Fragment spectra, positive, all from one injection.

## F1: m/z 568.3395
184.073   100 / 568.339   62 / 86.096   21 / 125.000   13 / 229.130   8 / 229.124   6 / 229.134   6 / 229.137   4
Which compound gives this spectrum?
Lipid LPC 22:6 (C30H50NO7P, [M+H]+), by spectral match. Class: lysophosphatidylcholine. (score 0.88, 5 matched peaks). Energy setting: 30.

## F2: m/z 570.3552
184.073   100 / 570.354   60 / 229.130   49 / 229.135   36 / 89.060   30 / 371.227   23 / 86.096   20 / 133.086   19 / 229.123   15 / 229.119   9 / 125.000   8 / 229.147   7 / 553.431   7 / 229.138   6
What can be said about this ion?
Ion formula C30H53NO7P+; adduct and structure open. Likely class: Glycerophospholipids. (p = 0.97). Energy setting: 30.

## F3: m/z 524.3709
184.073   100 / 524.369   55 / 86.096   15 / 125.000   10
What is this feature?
Ion formula C26H55NO7P+; adduct and structure open. Likely class: Glycerophospholipids. (p = 1.00). Energy setting: 30.

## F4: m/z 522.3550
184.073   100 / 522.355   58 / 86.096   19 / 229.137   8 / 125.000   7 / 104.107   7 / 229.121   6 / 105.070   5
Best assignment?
Fragments are those of a lysophosphatidylcholine. Mass fits LPC 18:1, C26H52NO7P, as [M+H]+. Energy setting: 30.

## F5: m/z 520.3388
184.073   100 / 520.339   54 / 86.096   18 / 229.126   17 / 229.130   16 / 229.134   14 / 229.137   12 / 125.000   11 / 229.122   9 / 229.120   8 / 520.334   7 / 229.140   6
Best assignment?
Lipid: LPC 18:2 (C26H50NO7P, [M+H]+). Energy setting: 30.

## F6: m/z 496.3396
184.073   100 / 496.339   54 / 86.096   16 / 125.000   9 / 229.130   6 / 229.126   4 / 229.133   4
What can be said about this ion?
[M+H]+ of LPC 16:0, C24H50NO7P (rule-based lipid annotation). Energy setting: 30.

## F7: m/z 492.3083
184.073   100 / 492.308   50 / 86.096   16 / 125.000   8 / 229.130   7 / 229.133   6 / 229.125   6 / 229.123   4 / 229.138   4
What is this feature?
Level 3: LPC 16:2 | C24H46NO7P | [M+H]+. Energy setting: 30.

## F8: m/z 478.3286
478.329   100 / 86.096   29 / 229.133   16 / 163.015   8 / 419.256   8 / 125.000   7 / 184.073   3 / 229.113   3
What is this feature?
Ion formula C24H49NO6P+; adduct and structure open. Likely class: Glycerophospholipids. (p = 1.00). Energy setting: 30.

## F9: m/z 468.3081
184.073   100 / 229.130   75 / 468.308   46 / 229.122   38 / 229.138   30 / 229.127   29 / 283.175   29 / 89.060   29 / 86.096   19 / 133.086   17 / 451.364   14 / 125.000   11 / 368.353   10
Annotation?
Ion formula C22H47NO7P+; adduct and structure open. Likely class: Glycerophospholipids. (p = 0.99). Energy setting: 30.

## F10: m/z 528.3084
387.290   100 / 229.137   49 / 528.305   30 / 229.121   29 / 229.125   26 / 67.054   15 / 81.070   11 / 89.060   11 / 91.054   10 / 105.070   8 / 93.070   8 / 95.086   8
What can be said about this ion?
Fragments are those of a lysophosphatidylethanolamine. Mass fits LPE 22:5, C27H46NO7P, as [M+H]+. Energy setting: 30.

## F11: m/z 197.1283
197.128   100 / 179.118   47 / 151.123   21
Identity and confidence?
Ion C10H17N2O2+, likely [M+H]+ of C10H16N2O2; structure open. (p = 0.97). Energy setting: 30.
Candidates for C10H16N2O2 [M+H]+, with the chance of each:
- 7-(1H-imidazol-5-yl)heptanoic acid, O=C(O)CCCCCCc1cnc[nH]1 (0.34)
- 7-(1H-imidazol-2-yl)heptanoic acid, O=C(O)CCCCCCc1ncc[nH]1 (0.04)
- not listed (0.62)

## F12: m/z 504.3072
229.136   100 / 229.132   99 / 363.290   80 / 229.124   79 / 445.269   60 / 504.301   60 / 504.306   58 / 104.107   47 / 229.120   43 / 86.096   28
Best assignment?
LPE 20:3, C25H46NO7P, [M+H]+; lysophosphatidylethanolamine by its class-specific fragments. The chain is known only by its carbons and double bonds. Energy setting: 30.

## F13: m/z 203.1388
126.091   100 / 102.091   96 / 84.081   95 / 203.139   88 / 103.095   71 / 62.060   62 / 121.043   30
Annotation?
Ion formula C9H19N2O3+; adduct and structure open. (p = 0.97). Energy setting: 30.

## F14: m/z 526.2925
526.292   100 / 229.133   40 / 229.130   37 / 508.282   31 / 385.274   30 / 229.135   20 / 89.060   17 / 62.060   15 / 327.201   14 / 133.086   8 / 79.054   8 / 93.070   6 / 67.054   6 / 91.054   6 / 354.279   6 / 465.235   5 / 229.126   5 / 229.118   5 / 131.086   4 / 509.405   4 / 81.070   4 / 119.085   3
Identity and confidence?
Level 3: LPE 22:6 | C27H44NO7P | [M+H]+. Energy setting: 30.

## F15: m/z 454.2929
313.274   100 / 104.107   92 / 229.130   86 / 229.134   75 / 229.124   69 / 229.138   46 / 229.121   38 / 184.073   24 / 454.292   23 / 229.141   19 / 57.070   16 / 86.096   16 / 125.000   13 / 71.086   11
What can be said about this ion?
Tentative composition C21H45NO7P+. Likely class: Glycerophospholipids. (p = 0.79). Energy setting: 30.

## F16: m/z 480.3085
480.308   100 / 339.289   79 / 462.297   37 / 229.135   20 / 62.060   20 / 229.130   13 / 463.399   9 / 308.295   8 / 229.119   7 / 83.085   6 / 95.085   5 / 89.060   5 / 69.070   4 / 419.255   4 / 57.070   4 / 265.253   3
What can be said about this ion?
Fragments are those of a lysophosphatidylethanolamine. Mass fits LPE 18:1, C23H46NO7P, as [M+H]+. Energy setting: 30.

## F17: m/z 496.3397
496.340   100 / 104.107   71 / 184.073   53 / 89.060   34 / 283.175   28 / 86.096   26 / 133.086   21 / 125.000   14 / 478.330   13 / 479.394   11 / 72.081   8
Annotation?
lysophosphatidylcholine; LPC 16:0; C24H50NO7P; [M+H]+. Energy setting: 30.

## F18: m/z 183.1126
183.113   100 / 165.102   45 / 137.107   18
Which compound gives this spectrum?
Ion C9H15N2O2+, likely [M+H]+ of C9H14N2O2; structure open. Likely class: Azoles. (p = 0.99). Energy setting: 30.

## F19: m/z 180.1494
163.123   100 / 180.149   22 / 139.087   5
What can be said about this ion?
Ion C10H18N3+, likely [M+H]+ of C10H17N3; structure open. (p = 0.96). Energy setting: 30.

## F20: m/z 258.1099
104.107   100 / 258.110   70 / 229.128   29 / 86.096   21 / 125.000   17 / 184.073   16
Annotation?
Ion formula C8H21NO6P+; adduct and structure open. Likely class: Glycerophospholipids. (p = 0.92). Energy setting: 30.

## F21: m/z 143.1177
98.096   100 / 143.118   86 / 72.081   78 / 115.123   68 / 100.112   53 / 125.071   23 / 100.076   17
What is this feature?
Ion formula C7H15N2O+; adduct and structure open. Likely class: Carboxylic acids and derivatives. (p = 1.00). Energy setting: 30.
